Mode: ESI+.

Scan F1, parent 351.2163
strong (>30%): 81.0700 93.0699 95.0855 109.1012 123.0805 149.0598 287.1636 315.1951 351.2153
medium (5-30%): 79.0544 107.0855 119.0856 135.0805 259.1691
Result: The ion is C20H31O5+. Retention 10.4 min.
Fragment ions: 79.0544 = C6H7+; 81.0700 = C6H9+; 93.0699 = C7H9+; 95.0855 = C7H11+; 107.0855 = C8H11+; 109.1012 = C8H13+; 119.0856 = C9H11+; 123.0805 = C8H11O+; 135.0805 = C9H11O+; 149.0598 = C9H9O2+; 259.1691 = C17H23O2+ (loss of C3H8O3); 287.1636 = C18H23O3+ (loss of C2H8O2); 315.1951 = C20H27O3+ (loss of 2 H2O); 351.2153 = C20H31O5+ precursor

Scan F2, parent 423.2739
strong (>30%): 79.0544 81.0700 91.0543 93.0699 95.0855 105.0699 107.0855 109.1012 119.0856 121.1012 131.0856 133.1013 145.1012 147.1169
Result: The ion is C24H39O6+. Retention 10.3 min.
Fragment ions: 79.0544 = C6H7+; 81.0700 = C6H9+; 91.0543 = C7H7+; 93.0699 = C7H9+; 95.0855 = C7H11+; 105.0699 = C8H9+; 107.0855 = C8H11+; 109.1012 = C8H13+; 119.0856 = C9H11+; 121.1012 = C9H13+; 131.0856 = C10H11+; 133.1013 = C10H13+; 145.1012 = C11H13+; 147.1169 = C11H15+

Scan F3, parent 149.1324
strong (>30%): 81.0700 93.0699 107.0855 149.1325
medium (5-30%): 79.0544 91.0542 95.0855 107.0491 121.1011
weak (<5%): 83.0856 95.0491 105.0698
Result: The ion is C11H17+. Retention 10.3 min.
Fragment ions: 79.0544 = C6H7+ (loss of C5H10); 81.0700 = C6H9+ (loss of C5H8); 83.0856 = C6H11+ (loss of C5H6); 91.0542 = C7H7+ (loss of C4H10); 93.0699 = C7H9+ (loss of C4H8); 95.0855 = C7H11+ (loss of C4H6); 105.0698 = C8H9+ (loss of C3H8); 107.0855 = C8H11+ (loss of C3H6); 121.1011 = C9H13+ (loss of C2H4); 149.1325 = C11H17+ precursor

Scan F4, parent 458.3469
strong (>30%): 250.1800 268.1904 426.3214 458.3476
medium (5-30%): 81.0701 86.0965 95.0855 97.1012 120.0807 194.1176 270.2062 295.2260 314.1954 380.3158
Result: Level 4: C25H47NO6 | [M+H]+. Retention 10.4 min.
Fragment ions: 81.0701 = C6H9+; 86.0965 = C5H12N+; 95.0855 = C7H11+; 97.1012 = C7H13+; 120.0807 = C8H10N+; 194.1176 = C11H16NO2+; 250.1800 = C15H24NO2+; 268.1904 = C15H26NO3+; 270.2062 = C15H28NO3+; 295.2260 = C18H31O3+; 314.1954 = C16H28NO5+; 380.3158 = C23H42NO3+ (loss of C2H6O3); 426.3214 = C24H44NO5+ (loss of CH4O); 458.3476 = C25H48NO6+ precursor

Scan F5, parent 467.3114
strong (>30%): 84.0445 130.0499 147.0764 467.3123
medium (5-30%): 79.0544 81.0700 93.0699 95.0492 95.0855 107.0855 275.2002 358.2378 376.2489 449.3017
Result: The ion is C25H43N2O6+. Retention 10.3 min.
Fragment ions: 79.0544 = C6H7+; 81.0700 = C6H9+; 84.0445 = C4H6NO+; 93.0699 = C7H9+; 95.0492 = C6H7O+; 95.0855 = C7H11+; 107.0855 = C8H11+; 130.0499 = C5H8NO3+; 147.0764 = C5H11N2O3+; 275.2002 = C18H27O2+; 358.2378 = C22H32NO3+; 376.2489 = C22H34NO4+ (loss of C3H9NO2); 449.3017 = C25H41N2O5+ (loss of H2O); 467.3123 = C25H43N2O6+ precursor

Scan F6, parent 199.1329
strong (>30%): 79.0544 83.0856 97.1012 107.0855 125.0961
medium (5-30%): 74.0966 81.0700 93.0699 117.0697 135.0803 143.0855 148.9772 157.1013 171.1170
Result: The ion is C11H19O3+. Retention 10.4 min.
Chance of each structure for C11H20O4 [M+H-H2O]+: 0.15 azelaic acid monoethyl ester, CCOC(=O)CCCCCCCC(=O)O; 0.85 none of these
Fragment ions: 79.0544 = C6H7+; 81.0700 = C6H9+; 83.0856 = C6H11+; 93.0699 = C7H9+; 97.1012 = C7H13+; 107.0855 = C8H11+ (loss of C3H8O3); 117.0697 = C9H9+ (loss of C2H10O3); 125.0961 = C8H13O+ (loss of C3H6O2); 135.0803 = C9H11O+ (loss of C2H8O2)

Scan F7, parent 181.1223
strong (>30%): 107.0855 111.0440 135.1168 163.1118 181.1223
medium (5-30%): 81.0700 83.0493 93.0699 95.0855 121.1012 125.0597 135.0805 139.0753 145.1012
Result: Likely formula C11H16O2 ([M+H]+, ion C11H17O2+). Retention 10.4 min.
Fragment ions: 81.0700 = C6H9+; 83.0493 = C5H7O+ (loss of C6H10O); 93.0699 = C7H9+ (loss of C4H8O2); 95.0855 = C7H11+ (loss of C4H6O2); 107.0855 = C8H11+ (loss of C3H6O2); 111.0440 = C6H7O2+ (loss of C5H10); 121.1012 = C9H13+ (loss of C2H4O2); 125.0597 = C7H9O2+ (loss of C4H8); 135.0805 = C9H11O+ (loss of C2H6O); 135.1168 = C10H15+ (loss of CH2O2); 139.0753 = C8H11O2+ (loss of C3H6); 145.1012 = C11H13+ (loss of 2 H2O); 163.1118 = C11H15O+ (loss of H2O); 181.1223 = C11H17O2+ precursor

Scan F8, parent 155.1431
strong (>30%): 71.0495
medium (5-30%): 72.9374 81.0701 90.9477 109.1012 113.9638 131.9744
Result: Likely formula C10H18O ([M+H]+, ion C10H19O+). Retention 10.6 min.
Chance of each structure for C10H18O [M+H]+: 0.36 dec-3-en-2-one, CCCCCCC=CC(C)=O; 0.08 dec-2-enal, CCCCCCCC=CC=O; 0.08 Linalool, C=CC(C)(O)CCC=C(C)C; 0.48 none of these
Fragment ions: 71.0495 = C4H7O+ (loss of C6H12); 81.0701 = C6H9+ (loss of C4H10O); 109.1012 = C8H13+ (loss of C2H6O)

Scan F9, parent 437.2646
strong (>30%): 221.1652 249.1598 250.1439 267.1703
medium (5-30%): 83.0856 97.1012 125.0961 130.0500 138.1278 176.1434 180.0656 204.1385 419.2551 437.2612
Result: Likely formula C23H36N2O6 ([M+H]+, ion C23H37N2O6+). Class: Carboxylic acids and derivatives. Retention 10.6 min.
Fragment ions: 83.0856 = C6H11+; 97.1012 = C7H13+; 125.0961 = C8H13O+; 130.0500 = C5H8NO3+; 138.1278 = C9H16N+; 176.1434 = C12H18N+; 180.0656 = C9H10NO3+; 204.1385 = C13H18NO+; 221.1652 = C13H21N2O+; 249.1598 = C14H21N2O2+; 250.1439 = C14H20NO3+; 267.1703 = C14H23N2O3+; 419.2551 = C23H35N2O5+ (loss of H2O); 437.2612 = C23H37N2O6+ precursor

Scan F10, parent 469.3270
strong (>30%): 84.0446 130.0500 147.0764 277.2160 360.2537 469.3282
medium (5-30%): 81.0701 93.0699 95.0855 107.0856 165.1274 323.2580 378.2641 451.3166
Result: Likely formula C25H44N2O6 ([M+H]+, ion C25H45N2O6+). Class: Carboxylic acids and derivatives. Retention 10.6 min.
Fragment ions: 81.0701 = C6H9+; 84.0446 = C4H6NO+; 93.0699 = C7H9+; 95.0855 = C7H11+; 107.0856 = C8H11+; 130.0500 = C5H8NO3+; 147.0764 = C5H11N2O3+; 165.1274 = C11H17O+; 277.2160 = C18H29O2+; 323.2580 = C20H35O3+; 360.2537 = C22H34NO3+; 378.2641 = C22H36NO4+ (loss of C3H9NO2); 451.3166 = C25H43N2O5+ (loss of H2O); 469.3282 = C25H45N2O6+ precursor

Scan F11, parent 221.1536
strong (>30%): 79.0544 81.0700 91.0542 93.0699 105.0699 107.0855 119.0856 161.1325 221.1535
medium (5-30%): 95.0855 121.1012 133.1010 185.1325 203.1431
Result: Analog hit: Walleminone | C=C1CC(O)C(O)C(C)C(=O)CC2C1CC2(C)C | [M+H-H2O]+ | delta -14.0157 | -CH2. Ion formula C14H21O2+. Treat the relationship as a lead only. Retention 10.2 min.
Fragment ions: 79.0544 = C6H7+; 81.0700 = C6H9+; 91.0542 = C7H7+; 93.0699 = C7H9+; 95.0855 = C7H11+; 105.0699 = C8H9+; 107.0855 = C8H11+; 119.0856 = C9H11+; 121.1012 = C9H13+; 133.1010 = C10H13+ (loss of C4H8O2); 161.1325 = C12H17+ (loss of C2H4O2); 185.1325 = C14H17+ (loss of 2 H2O); 203.1431 = C14H19O+ (loss of H2O); 221.1535 = C14H21O2+ precursor

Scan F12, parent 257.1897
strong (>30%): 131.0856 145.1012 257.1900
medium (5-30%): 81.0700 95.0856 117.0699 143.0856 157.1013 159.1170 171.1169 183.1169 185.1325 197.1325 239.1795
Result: The ion is C18H25O+. Retention 10.4 min.
Fragment ions: 81.0700 = C6H9+; 95.0856 = C7H11+; 117.0699 = C9H9+; 131.0856 = C10H11+; 143.0856 = C11H11+; 145.1012 = C11H13+; 157.1013 = C12H13+; 159.1170 = C12H15+ (loss of C6H10O); 171.1169 = C13H15+ (loss of C5H10O); 183.1169 = C14H15+ (loss of C4H10O); 185.1325 = C14H17+ (loss of C4H8O); 197.1325 = C15H17+ (loss of C3H8O); 239.1795 = C18H23+ (loss of H2O); 257.1900 = C18H25O+ precursor

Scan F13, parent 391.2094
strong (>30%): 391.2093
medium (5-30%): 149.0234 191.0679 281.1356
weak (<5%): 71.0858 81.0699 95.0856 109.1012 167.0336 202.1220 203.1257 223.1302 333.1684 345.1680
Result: Likely formula C20H32O6 ([M+Na]+, ion C20H32NaO6+). Retention 10.4 min.
Fragment ions: 71.0858 = C5H11+; 81.0699 = C6H9+; 95.0856 = C7H11+; 109.1012 = C8H13+; 149.0234 = C8H5O3+; 167.0336 = C8H7O4+; 191.0679 = C9H12NaO3+; 223.1302 = C11H20NaO3+; 281.1356 = C13H22NaO5+; 345.1680 = C18H26NaO5+ (loss of C2H6O); 391.2093 = C20H32NaO6+ precursor

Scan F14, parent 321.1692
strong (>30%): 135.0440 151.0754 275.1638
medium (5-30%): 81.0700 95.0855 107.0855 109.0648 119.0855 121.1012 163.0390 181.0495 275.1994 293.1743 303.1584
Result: The ion is C18H25O5+. Retention 10.2 min.
Fragment ions: 81.0700 = C6H9+; 95.0855 = C7H11+; 107.0855 = C8H11+; 109.0648 = C7H9O+; 119.0855 = C9H11+; 121.1012 = C9H13+; 135.0440 = C8H7O2+; 151.0754 = C9H11O2+; 163.0390 = C9H7O3+; 181.0495 = C9H9O4+; 275.1638 = C17H23O3+ (loss of CH2O2); 293.1743 = C17H25O4+ (loss of CO); 303.1584 = C18H23O4+ (loss of H2O)

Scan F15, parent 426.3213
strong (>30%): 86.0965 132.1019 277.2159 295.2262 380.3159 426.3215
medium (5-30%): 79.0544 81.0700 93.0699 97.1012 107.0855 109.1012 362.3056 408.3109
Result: The ion is C24H44NO5+. Class: Carboxylic acids and derivatives. Retention 10.4 min.
Fragment ions: 79.0544 = C6H7+; 81.0700 = C6H9+; 86.0965 = C5H12N+; 93.0699 = C7H9+; 97.1012 = C7H13+; 107.0855 = C8H11+; 109.1012 = C8H13+; 132.1019 = C6H14NO2+; 277.2159 = C18H29O2+; 295.2262 = C18H31O3+; 362.3056 = C23H40NO2+ (loss of CH2O2 + H2O); 380.3159 = C23H42NO3+ (loss of CH2O2); 408.3109 = C24H42NO4+ (loss of H2O); 426.3215 = C24H44NO5+ precursor

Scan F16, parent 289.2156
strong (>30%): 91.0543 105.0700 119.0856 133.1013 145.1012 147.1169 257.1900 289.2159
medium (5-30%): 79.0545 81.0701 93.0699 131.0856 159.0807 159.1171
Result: The ion is C19H29O2+. Retention 10.5 min.
Fragment ions: 79.0545 = C6H7+; 81.0701 = C6H9+; 91.0543 = C7H7+; 93.0699 = C7H9+; 105.0700 = C8H9+; 119.0856 = C9H11+; 131.0856 = C10H11+; 133.1013 = C10H13+; 145.1012 = C11H13+; 147.1169 = C11H15+; 159.0807 = C11H11O+; 159.1171 = C12H15+; 257.1900 = C18H25O+ (loss of CH4O); 289.2159 = C19H29O2+ precursor

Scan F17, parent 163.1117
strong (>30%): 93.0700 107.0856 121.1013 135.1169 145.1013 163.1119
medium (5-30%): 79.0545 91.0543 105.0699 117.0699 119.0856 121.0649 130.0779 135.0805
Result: The ion is C11H15O+. Retention 10.5 min.
Fragment ions: 79.0545 = C6H7+ (loss of C5H8O); 91.0543 = C7H7+ (loss of C4H8O); 93.0700 = C7H9+ (loss of C4H6O); 105.0699 = C8H9+ (loss of C3H6O); 107.0856 = C8H11+ (loss of C3H4O); 117.0699 = C9H9+ (loss of C2H6O); 119.0856 = C9H11+ (loss of C2H4O); 121.0649 = C8H9O+ (loss of C3H6); 121.1013 = C9H13+ (loss of C2H2O); 130.0779 = C10H10+•; 135.0805 = C9H11O+ (loss of C2H4); 135.1169 = C10H15+ (loss of CO); 145.1013 = C11H13+ (loss of H2O); 163.1119 = C11H15O+ precursor

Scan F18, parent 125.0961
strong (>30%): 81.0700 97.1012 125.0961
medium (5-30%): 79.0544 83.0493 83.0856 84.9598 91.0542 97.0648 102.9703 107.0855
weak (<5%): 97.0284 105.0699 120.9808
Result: The ion is C8H13O+. Possibly formed in the source. Retention 10.4 min.
Fragment ions: 79.0544 = C6H7+ (loss of C2H6O); 81.0700 = C6H9+ (loss of C2H4O); 83.0493 = C5H7O+ (loss of C3H6); 83.0856 = C6H11+ (loss of C2H2O); 91.0542 = C7H7+ (loss of CH6O); 97.0648 = C6H9O+ (loss of C2H4); 97.1012 = C7H13+ (loss of CO); 107.0855 = C8H11+ (loss of H2O); 125.0961 = C8H13O+ precursor

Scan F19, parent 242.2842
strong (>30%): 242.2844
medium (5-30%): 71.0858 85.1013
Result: The ion is C16H36N+. Class: Organonitrogen compounds. Retention 10.6 min.
Fragment ions: 71.0858 = C5H11+; 85.1013 = C6H13+; 242.2844 = C16H36N+ precursor

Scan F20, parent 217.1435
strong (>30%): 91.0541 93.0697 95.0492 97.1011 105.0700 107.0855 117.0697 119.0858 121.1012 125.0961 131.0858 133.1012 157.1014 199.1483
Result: Likely formula C11H20O4 ([M+H]+, ion C11H21O4+). Retention 10.4 min.
Fragment ions: 91.0541 = C7H7+; 93.0697 = C7H9+; 95.0492 = C6H7O+; 97.1011 = C7H13+; 105.0700 = C8H9+; 107.0855 = C8H11+; 117.0697 = C9H9+; 119.0858 = C9H11+ (loss of C2H10O4); 121.1012 = C9H13+ (loss of C2H8O4); 125.0961 = C8H13O+ (loss of C3H8O3); 131.0858 = C10H11+ (loss of CH10O4); 133.1012 = C10H13+ (loss of CH8O4)

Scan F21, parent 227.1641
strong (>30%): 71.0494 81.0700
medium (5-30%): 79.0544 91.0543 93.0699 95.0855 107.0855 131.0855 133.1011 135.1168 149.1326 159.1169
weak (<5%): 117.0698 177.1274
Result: The ion is C13H23O3+. Retention 10.3 min.
Fragment ions: 71.0494 = C4H7O+; 79.0544 = C6H7+; 81.0700 = C6H9+; 91.0543 = C7H7+; 93.0699 = C7H9+; 95.0855 = C7H11+; 107.0855 = C8H11+; 117.0698 = C9H9+; 131.0855 = C10H11+ (loss of C3H12O3); 133.1011 = C10H13+ (loss of C3H10O3); 135.1168 = C10H15+ (loss of C3H8O3); 149.1326 = C11H17+ (loss of C2H6O3); 159.1169 = C12H15+ (loss of CH8O3); 177.1274 = C12H17O+ (loss of CH6O2)

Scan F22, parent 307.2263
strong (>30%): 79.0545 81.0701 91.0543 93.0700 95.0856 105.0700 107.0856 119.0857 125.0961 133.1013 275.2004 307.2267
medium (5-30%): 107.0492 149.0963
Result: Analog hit: FA 18:2;O3 | [M+H-2H2O]+ | delta +14.0157 | +CH2. That gives C19H31O3+. Reads as one more CH2 (methylated form or homolog). The scaffold is a hypothesis. Retention 10.5 min.
Fragment ions: 79.0545 = C6H7+; 81.0701 = C6H9+; 91.0543 = C7H7+; 93.0700 = C7H9+; 95.0856 = C7H11+; 105.0700 = C8H9+; 107.0492 = C7H7O+; 107.0856 = C8H11+; 119.0857 = C9H11+; 125.0961 = C8H13O+; 133.1013 = C10H13+; 149.0963 = C10H13O+; 275.2004 = C18H27O2+ (loss of CH4O); 307.2267 = C19H31O3+ precursor

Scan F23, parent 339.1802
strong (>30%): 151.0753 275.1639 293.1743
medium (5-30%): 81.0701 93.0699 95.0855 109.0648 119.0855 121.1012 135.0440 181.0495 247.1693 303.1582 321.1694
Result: The ion is C18H27O6+. Retention 10.2 min.
Fragment ions: 81.0701 = C6H9+; 93.0699 = C7H9+; 95.0855 = C7H11+; 109.0648 = C7H9O+; 119.0855 = C9H11+; 121.1012 = C9H13+; 135.0440 = C8H7O2+; 151.0753 = C9H11O2+; 181.0495 = C9H9O4+; 247.1693 = C16H23O2+ (loss of C2H4O4); 275.1639 = C17H23O3+ (loss of CH2O2 + H2O); 293.1743 = C17H25O4+ (loss of CH2O2); 303.1582 = C18H23O4+ (loss of 2 H2O); 321.1694 = C18H25O5+ (loss of H2O)

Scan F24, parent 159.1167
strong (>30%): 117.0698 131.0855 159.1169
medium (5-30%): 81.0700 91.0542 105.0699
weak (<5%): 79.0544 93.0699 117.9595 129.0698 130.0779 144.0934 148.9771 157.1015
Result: The ion is C12H15+. Retention 10.4 min.
Fragment ions: 79.0544 = C6H7+ (loss of C6H8); 81.0700 = C6H9+ (loss of C6H6); 91.0542 = C7H7+ (loss of C5H8); 93.0699 = C7H9+ (loss of C5H6); 105.0699 = C8H9+ (loss of C4H6); 117.0698 = C9H9+ (loss of C3H6); 129.0698 = C10H9+ (loss of C2H6); 131.0855 = C10H11+ (loss of C2H4); 159.1169 = C12H15+ precursor

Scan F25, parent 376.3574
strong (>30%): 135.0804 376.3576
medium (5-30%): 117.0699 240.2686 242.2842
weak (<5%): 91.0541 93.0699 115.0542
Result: The ion is C25H46NO+. Class: Benzene and substituted derivatives. Retention 10.4 min.
Chance of each structure for C25H46NO [M]+: 0.13 [2-(1-hydroxyethyl)phenyl]methyl-dimethyl-tetradecylazanium, CCCCCCCCCCCCCC[N+](C)(C)Cc1ccccc1C(C)O; 0.87 none of these
Fragment ions: 91.0541 = C7H7+; 93.0699 = C7H9+; 115.0542 = C9H7+; 117.0699 = C9H9+; 135.0804 = C9H11O+; 240.2686 = C16H34N+; 242.2842 = C16H36N+; 376.3576 = C25H46NO+ precursor

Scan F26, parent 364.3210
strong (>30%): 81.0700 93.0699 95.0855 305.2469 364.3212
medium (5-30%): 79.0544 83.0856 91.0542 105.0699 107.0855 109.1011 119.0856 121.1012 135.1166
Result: Likely formula C23H42NO2 ([M]+, ion C23H42NO2+). Class: Organonitrogen compounds. Retention 10.4 min.
Fragment ions: 79.0544 = C6H7+; 81.0700 = C6H9+; 83.0856 = C6H11+; 91.0542 = C7H7+; 93.0699 = C7H9+; 95.0855 = C7H11+; 105.0699 = C8H9+; 107.0855 = C8H11+; 109.1011 = C8H13+; 119.0856 = C9H11+; 121.1012 = C9H13+; 135.1166 = C10H15+; 305.2469 = C20H33O2+ (loss of C3H9N); 364.3212 = C23H42NO2+ precursor

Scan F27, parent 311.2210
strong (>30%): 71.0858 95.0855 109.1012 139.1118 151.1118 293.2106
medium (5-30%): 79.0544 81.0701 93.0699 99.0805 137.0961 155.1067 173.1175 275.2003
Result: The ion is C18H31O4+. Retention 10.3 min.
Fragment ions: 71.0858 = C5H11+; 79.0544 = C6H7+; 81.0701 = C6H9+; 93.0699 = C7H9+; 95.0855 = C7H11+; 99.0805 = C6H11O+; 109.1012 = C8H13+; 137.0961 = C9H13O+; 139.1118 = C9H15O+; 151.1118 = C10H15O+; 155.1067 = C9H15O2+; 173.1175 = C9H17O3+; 275.2003 = C18H27O2+ (loss of 2 H2O); 293.2106 = C18H29O3+ (loss of H2O)

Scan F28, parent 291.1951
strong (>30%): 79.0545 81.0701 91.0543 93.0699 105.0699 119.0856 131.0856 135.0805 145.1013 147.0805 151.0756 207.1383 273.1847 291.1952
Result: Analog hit: FA 18:4+1O | CCC=CCC1C(=O)C=CC1CCCCCCCC(=O)O | [M+H-H2O]+ | delta +15.9949 | +O. That gives C18H27O3+. Treat the relationship as a lead only. Retention 10.6 min.
Fragment ions: 79.0545 = C6H7+; 81.0701 = C6H9+; 91.0543 = C7H7+; 93.0699 = C7H9+; 105.0699 = C8H9+; 119.0856 = C9H11+; 131.0856 = C10H11+; 135.0805 = C9H11O+; 145.1013 = C11H13+; 147.0805 = C10H11O+; 151.0756 = C9H11O2+; 207.1383 = C13H19O2+ (loss of C5H8O); 273.1847 = C18H25O2+ (loss of H2O); 291.1952 = C18H27O3+ precursor

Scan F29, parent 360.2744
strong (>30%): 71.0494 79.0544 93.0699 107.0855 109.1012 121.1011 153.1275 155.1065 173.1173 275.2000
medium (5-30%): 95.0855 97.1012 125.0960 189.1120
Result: Likely formula C19H34O5 ([M+NH4]+, ion C19H38NO5+). Class: Fatty Acyls. Retention 10.3 min.
Fragment ions: 71.0494 = C4H7O+; 79.0544 = C6H7+; 93.0699 = C7H9+; 95.0855 = C7H11+; 97.1012 = C7H13+; 107.0855 = C8H11+; 109.1012 = C8H13+; 121.1011 = C9H13+; 125.0960 = C8H13O+; 153.1275 = C10H17O+; 155.1065 = C9H15O2+; 173.1173 = C9H17O3+; 189.1120 = C9H17O4+; 275.2000 = C18H27O2+ (loss of CH11NO3)

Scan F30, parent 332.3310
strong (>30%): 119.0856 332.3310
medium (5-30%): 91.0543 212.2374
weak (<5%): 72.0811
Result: The ion is C23H42N+. Class: Benzene and substituted derivatives. Retention 10.5 min.
Fragment ions: 72.0811 = C4H10N+; 91.0543 = C7H7+; 119.0856 = C9H11+; 212.2374 = C14H30N+; 332.3310 = C23H42N+ precursor

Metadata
Organism or sample type: Solanum lycopersicum
MS platform: Q Exactive
Sample: time: 48h; material: Seedling; extract: methanol-water (1:1); method: Scherzo column, positive ESI, Q Exactive
Project: Tomato Endophyte Positive Mode
Keywords: Tomato, Endophyte
